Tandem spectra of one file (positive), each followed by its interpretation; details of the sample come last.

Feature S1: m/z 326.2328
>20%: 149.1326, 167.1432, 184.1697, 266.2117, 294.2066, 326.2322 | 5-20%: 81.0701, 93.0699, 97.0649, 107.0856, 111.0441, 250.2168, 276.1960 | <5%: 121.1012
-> Level 3: related to FA 11:1 amide of valine, with +C2H2O (+42.0106 Da). Formula C18H31NO4, [M+H]+. The scaffold is a hypothesis. Elutes at 487 s.
Peak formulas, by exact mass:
326.2322 precursor
294.2066 C17H28NO3+ loss of CH4O
266.2117 C16H28NO2+ loss of C2H4O2
167.1432 C11H19O+ loss of C7H13NO3
149.1326 C11H17+ loss of C7H15NO4
121.1012 C9H13+
107.0856 C8H11+
97.0649 C6H9O+
93.0699 C7H9+
81.0701 C6H9+

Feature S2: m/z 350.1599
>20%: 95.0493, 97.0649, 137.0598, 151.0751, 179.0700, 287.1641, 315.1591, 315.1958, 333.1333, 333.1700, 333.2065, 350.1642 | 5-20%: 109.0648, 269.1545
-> Ion C18H24NO6+, likely [M+NH4]+ of C18H20O6; structure open. Confidence 0.96. Elutes at 489 s.
Peak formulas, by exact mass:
333.1333 C18H21O6+ loss of NH3
179.0700 C10H11O3+ loss of C8H13NO3
151.0751 C9H11O2+ loss of C9H13NO4
137.0598 C8H9O2+
109.0648 C7H9O+
97.0649 C6H9O+
95.0493 C6H7O+

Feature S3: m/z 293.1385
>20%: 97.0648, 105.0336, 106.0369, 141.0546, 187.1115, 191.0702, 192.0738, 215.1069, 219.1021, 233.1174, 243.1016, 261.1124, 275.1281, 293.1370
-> Ion formula C16H21O5+; adduct and structure open. Confidence 1.00. Elutes at 494 s.
Peak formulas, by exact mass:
293.1370 precursor
275.1281 C16H19O4+ loss of H2O
261.1124 C15H17O4+ loss of CH4O
243.1016 C15H15O3+ loss of CH6O2
233.1174 C14H17O3+ loss of C2H4O2
219.1021 C13H15O3+ loss of C3H6O2
215.1069 C14H15O2+ loss of C2H6O3
191.0702 C11H11O3+ loss of C5H10O2
187.1115 C13H15O+ loss of C3H6O4
141.0546 C7H9O3+ loss of C9H12O2
105.0336 C7H5O+ loss of C9H16O4
97.0648 C6H9O+ loss of C10H12O4

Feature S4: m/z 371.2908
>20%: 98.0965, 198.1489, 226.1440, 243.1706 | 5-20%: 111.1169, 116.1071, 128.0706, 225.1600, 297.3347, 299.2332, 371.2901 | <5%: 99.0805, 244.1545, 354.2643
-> Ion formula C20H39N2O4+; adduct and structure open. Confidence 0.96. Elutes at 520 s.
Peak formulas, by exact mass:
371.2901 precursor
354.2643 C20H36NO4+ loss of NH3
299.2332 C16H31N2O3+ loss of C4H8O
244.1545 C12H22NO4+ loss of C8H17N
243.1706 C12H23N2O3+ loss of C8H16O
226.1440 C12H20NO3+ loss of C8H19NO
225.1600 C12H21N2O2+ loss of C8H18O2
198.1489 C11H20NO2+ loss of C9H19NO2
128.0706 C6H10NO2+
116.1071 C6H14NO+
111.1169 C8H15+
99.0805 C6H11O+
98.0965 C6H12N+

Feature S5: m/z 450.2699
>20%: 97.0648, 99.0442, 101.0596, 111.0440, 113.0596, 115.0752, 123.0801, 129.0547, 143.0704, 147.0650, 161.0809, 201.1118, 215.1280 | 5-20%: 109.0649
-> Ion C21H40NO9+, likely [M+NH4]+ of C21H36O9; structure open. Confidence 0.95. Elutes at 527 s.
Peak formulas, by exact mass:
215.1280 C11H19O4+
201.1118 C10H17O4+
161.0809 C7H13O4+
147.0650 C6H11O4+
143.0704 C7H11O3+
129.0547 C6H9O3+
123.0801 C8H11O+
115.0752 C6H11O2+
113.0596 C6H9O2+
111.0440 C6H7O2+
109.0649 C7H9O+
101.0596 C5H9O2+
99.0442 C5H7O2+
97.0648 C6H9O+

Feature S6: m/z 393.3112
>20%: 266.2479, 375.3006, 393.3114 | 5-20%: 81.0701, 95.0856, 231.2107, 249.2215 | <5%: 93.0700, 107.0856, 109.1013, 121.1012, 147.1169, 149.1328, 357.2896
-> Ion formula C23H41N2O3+; adduct and structure open. Confidence 0.97. Elutes at 535 s.
Peak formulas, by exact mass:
393.3114 precursor
375.3006 C23H39N2O2+ loss of H2O
357.2896 C23H37N2O+ loss of 2 H2O
266.2479 C17H32NO+ loss of C6H9NO2
249.2215 C17H29O+ loss of C6H12N2O2
231.2107 C17H27+ loss of C6H14N2O3
149.1328 C11H17+
147.1169 C11H15+
121.1012 C9H13+
109.1013 C8H13+
107.0856 C8H11+
95.0856 C7H11+
93.0700 C7H9+
81.0701 C6H9+

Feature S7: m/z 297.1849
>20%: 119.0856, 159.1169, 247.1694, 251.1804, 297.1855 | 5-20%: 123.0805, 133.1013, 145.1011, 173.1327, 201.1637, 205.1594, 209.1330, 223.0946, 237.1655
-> Ion formula C20H25O2+; adduct and structure open. Confidence 1.00. Elutes at 549 s.
Peak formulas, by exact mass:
297.1855 precursor
251.1804 C19H23+ loss of CH2O2
247.1694 C16H23O2+ loss of C4H2
209.1330 C16H17+ loss of C4H8O2
205.1594 C14H21O+ loss of C6H4O
201.1637 C15H21+ loss of C5H4O2
173.1327 C13H17+ loss of C7H8O2
159.1169 C12H15+ loss of C8H10O2
145.1011 C11H13+ loss of C9H12O2
133.1013 C10H13+ loss of C10H12O2
123.0805 C8H11O+ loss of C12H14O
119.0856 C9H11+ loss of C11H14O2

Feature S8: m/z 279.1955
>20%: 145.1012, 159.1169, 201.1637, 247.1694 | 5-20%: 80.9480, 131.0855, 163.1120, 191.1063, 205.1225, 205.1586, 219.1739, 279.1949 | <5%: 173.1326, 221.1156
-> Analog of Methyl jasmonate (CCC=CCC1C(=O)CCC1CC(=O)OC); mass difference +54.0470, +C4H6. Likely C17H26O3, observed as [M+H]+. The link is tentative. Elutes at 551 s.
Peak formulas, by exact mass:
279.1949 precursor
247.1694 C16H23O2+ loss of CH4O
219.1739 C15H23O+ loss of C2H4O2
205.1586 C14H21O+ loss of C3H6O2
205.1225 C13H17O2+ loss of C4H10O
201.1637 C15H21+ loss of C2H6O3
191.1063 C12H15O2+ loss of C5H12O
173.1326 C13H17+ loss of C4H10O3
163.1120 C11H15O+ loss of C6H12O2
159.1169 C12H15+ loss of C5H12O3
145.1012 C11H13+ loss of C6H14O3
131.0855 C10H11+ loss of C7H16O3

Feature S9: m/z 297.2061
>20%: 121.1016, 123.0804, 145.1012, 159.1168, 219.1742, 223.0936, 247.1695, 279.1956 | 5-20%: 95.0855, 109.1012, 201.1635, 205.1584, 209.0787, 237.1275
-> Ion formula C17H29O4+; adduct and structure open. Confidence 0.98. Elutes at 553 s.
Peak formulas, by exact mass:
279.1956 C17H27O3+ loss of H2O
247.1695 C16H23O2+ loss of CH6O2
219.1742 C15H23O+ loss of C2H6O3
205.1584 C14H21O+ loss of C3H8O3
201.1635 C15H21+ loss of C2H8O4
159.1168 C12H15+ loss of C5H14O4
145.1012 C11H13+ loss of C6H16O4
123.0804 C8H11O+ loss of C9H18O3
121.1016 C9H13+ loss of C8H16O4
109.1012 C8H13+ loss of C9H16O4
95.0855 C7H11+

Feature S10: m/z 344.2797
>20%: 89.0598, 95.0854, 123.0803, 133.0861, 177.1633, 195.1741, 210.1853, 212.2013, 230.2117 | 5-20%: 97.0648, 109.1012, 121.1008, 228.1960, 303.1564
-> Ion formula C19H38NO4+; adduct and structure open. Confidence 0.96. Elutes at 557 s.
Peak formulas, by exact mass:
230.2117 C13H28NO2+ loss of C6H10O2
228.1960 C13H26NO2+ loss of C6H12O2
212.2013 C13H26NO+ loss of C6H12O3
210.1853 C13H24NO+ loss of C6H14O3
195.1741 C13H23O+ loss of C6H15NO3
177.1633 C13H21+ loss of C6H17NO4
123.0803 C8H11O+
121.1008 C9H13+
109.1012 C8H13+
97.0648 C6H9O+
95.0854 C7H11+

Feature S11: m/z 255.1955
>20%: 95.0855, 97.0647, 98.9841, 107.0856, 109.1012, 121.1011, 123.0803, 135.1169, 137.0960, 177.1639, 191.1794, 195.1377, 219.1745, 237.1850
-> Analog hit: 7-methylidene-10-oxo-4-propan-2-ylundec-5-enoic acid | C=C(C=CC(CCC(=O)O)C(C)C)CCC(C)=O | [M+H]+ | delta +2.0157 | +H2. So [M+H]+ of C15H26O3. Treat the relationship as a lead only. Elutes at 559 s.
Peak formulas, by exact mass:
237.1850 C15H25O2+ loss of H2O
219.1745 C15H23O+ loss of 2 H2O
195.1377 C12H19O2+ loss of C3H8O
191.1794 C14H23+ loss of CH2O2 + H2O
177.1639 C13H21+ loss of C2H6O3
137.0960 C9H13O+ loss of C6H14O2
135.1169 C10H15+ loss of C5H12O3
123.0803 C8H11O+ loss of C7H16O2
121.1011 C9H13+ loss of C6H14O3
109.1012 C8H13+ loss of C7H14O3
107.0856 C8H11+ loss of C7H16O3
97.0647 C6H9O+ loss of C9H18O2
95.0855 C7H11+ loss of C8H16O3

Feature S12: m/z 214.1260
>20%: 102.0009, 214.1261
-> [M+H]+ of C11H19NOS: Octhilinone, CCCCCCCCn1sccc1=O. Confidence 0.97. Elutes at 567 s.
Peak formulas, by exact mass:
214.1261 precursor
102.0009 C3H4NOS+ loss of C8H16
Ranked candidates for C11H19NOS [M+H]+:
Octhilinone, CCCCCCCCn1sccc1=O, p=97%
something else, p=3%

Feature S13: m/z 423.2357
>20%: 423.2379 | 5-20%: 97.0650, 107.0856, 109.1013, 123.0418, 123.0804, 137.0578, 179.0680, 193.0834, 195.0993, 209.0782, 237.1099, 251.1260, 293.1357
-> Ion C21H36NaO7+, likely [M+Na]+ of C21H36O7; structure open. Confidence 0.94. Elutes at 570 s.
Peak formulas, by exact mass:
423.2379 precursor
293.1357 C14H22NaO5+ loss of C7H14O2
251.1260 C12H20NaO4+ loss of C9H16O3
237.1099 C11H18NaO4+ loss of C10H18O3
209.0782 C9H14NaO4+
195.0993 C9H16NaO3+
193.0834 C9H14NaO3+
179.0680 C8H12NaO3+
137.0578 C6H10NaO2+
123.0804 C8H11O+
123.0418 C5H8NaO2+
109.1013 C8H13+
107.0856 C8H11+
97.0650 C6H9O+

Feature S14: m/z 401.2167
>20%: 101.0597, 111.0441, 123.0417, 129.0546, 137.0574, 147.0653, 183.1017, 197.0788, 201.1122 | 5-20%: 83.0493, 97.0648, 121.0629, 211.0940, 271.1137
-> Ion formula C20H33O8+; adduct and structure open. Class: Carboxylic acids and derivatives. Confidence 1.00. Elutes at 572 s.
Peak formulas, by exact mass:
201.1122 C10H17O4+
183.1017 C10H15O3+
147.0653 C6H11O4+
129.0546 C6H9O3+
111.0441 C6H7O2+
101.0597 C5H9O2+
97.0648 C6H9O+
83.0493 C5H7O+

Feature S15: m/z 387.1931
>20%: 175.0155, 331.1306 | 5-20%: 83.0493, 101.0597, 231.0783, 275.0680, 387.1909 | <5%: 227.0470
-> No annotation. Elutes at 574 s.

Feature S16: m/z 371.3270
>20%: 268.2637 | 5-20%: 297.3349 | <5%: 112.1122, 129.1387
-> Ion formula C21H43N2O3+; adduct and structure open. Confidence 1.00. Elutes at 578 s.
Peak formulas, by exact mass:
268.2637 C17H34NO+ loss of C4H9NO2
112.1122 C7H14N+

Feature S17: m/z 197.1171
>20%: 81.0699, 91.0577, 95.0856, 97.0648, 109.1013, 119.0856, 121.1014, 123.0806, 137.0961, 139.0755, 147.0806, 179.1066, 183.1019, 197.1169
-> Ion formula C11H17O3+; adduct and structure open. Confidence 1.00. Elutes at 603 s.
Peak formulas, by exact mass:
197.1169 precursor
183.1019 C10H15O3+ loss of CH2
179.1066 C11H15O2+ loss of H2O
147.0806 C10H11O+ loss of CH6O2
139.0755 C8H11O2+ loss of C3H6O
137.0961 C9H13O+ loss of C2H4O2
123.0806 C8H11O+ loss of C3H6O2
121.1014 C9H13+ loss of C2H4O3
119.0856 C9H11+ loss of C2H6O3
109.1013 C8H13+ loss of C3H4O3
97.0648 C6H9O+ loss of C5H8O2
95.0856 C7H11+ loss of C4H6O3
81.0699 C6H9+ loss of C5H8O3

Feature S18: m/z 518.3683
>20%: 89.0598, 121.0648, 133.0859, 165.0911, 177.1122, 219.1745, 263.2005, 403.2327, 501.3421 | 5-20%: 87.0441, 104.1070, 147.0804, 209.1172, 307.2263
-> Ion formula C27H52NO8+; adduct and structure open. Confidence 1.00. Elutes at 614 s.
Peak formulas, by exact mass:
501.3421 C27H49O8+ loss of NH3
403.2327 C20H35O8+ loss of C7H17N
263.2005 C17H27O2+
219.1745 C15H23O+
209.1172 C12H17O3+
165.0911 C10H13O2+
147.0804 C10H11O+
121.0648 C8H9O+
87.0441 C4H7O2+

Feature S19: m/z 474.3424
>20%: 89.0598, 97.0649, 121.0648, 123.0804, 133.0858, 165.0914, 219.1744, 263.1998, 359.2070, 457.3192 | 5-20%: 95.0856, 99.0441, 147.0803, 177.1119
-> Ion C25H48NO7+, likely [M+NH4]+ of C25H44O7; structure open. Class: Benzene and substituted derivatives. Confidence 0.95. Elutes at 617 s.
Peak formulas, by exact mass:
359.2070 C18H31O7+ loss of C7H17N
219.1744 C15H23O+
165.0914 C10H13O2+
147.0803 C10H11O+
123.0804 C8H11O+
121.0648 C8H9O+
99.0441 C5H7O2+
97.0649 C6H9O+
95.0856 C7H11+

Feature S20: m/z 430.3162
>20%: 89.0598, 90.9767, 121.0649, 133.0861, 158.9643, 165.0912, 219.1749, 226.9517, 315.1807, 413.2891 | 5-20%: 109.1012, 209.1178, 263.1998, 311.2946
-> Ion C23H44NO6+, likely [M+NH4]+ of C23H40O6; structure open. Confidence 0.94. Elutes at 617 s.
Peak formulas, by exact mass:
413.2891 C23H41O6+ loss of NH3
315.1807 C16H27O6+ loss of C7H17N
311.2946 C20H39O2+ loss of C3H5NO4
219.1749 C15H23O+
209.1178 C12H17O3+
165.0912 C10H13O2+
121.0649 C8H9O+
109.1012 C8H13+

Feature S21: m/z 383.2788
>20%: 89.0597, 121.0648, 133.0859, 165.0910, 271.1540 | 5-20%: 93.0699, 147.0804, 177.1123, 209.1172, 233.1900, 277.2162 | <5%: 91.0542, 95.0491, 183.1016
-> Ion formula C22H39O5+; adduct and structure open. Class: Benzene and substituted derivatives. Possibly formed in the source. Confidence 1.00. Elutes at 626 s.
Peak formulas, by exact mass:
277.2162 C18H29O2+ loss of C4H10O3
271.1540 C14H23O5+ loss of C8H16
233.1900 C16H25O+ loss of C6H14O4
209.1172 C12H17O3+ loss of C10H22O2
183.1016 C10H15O3+
165.0910 C10H13O2+
147.0804 C10H11O+
121.0648 C8H9O+
93.0699 C7H9+

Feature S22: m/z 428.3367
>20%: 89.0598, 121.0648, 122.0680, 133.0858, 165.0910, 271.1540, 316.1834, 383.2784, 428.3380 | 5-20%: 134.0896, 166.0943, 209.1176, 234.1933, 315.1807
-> Ion C24H46NO5+, likely [M+NH4]+ of C24H42O5; structure open. Class: Benzene and substituted derivatives. Confidence 0.95. Elutes at 627 s.
Peak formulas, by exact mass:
428.3380 precursor
383.2784 C22H39O5+ loss of C2H7N
271.1540 C14H23O5+ loss of C10H23N
209.1176 C12H17O3+
165.0910 C10H13O2+
121.0648 C8H9O+
Ranked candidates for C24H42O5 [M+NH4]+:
CCOCCOCCOCCOCCOc1ccc(C(C)(C)CC(C)(C)C)cc1, p=30%
something else, p=70%

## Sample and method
Source given for the study: environmental samples
Mass spectrometer: Q Exactive
Sample: material: seawater dissolved organic matter extract; setting: dark incubation experiment; extract: PPL solid-phase extraction, methanol eluate
Title: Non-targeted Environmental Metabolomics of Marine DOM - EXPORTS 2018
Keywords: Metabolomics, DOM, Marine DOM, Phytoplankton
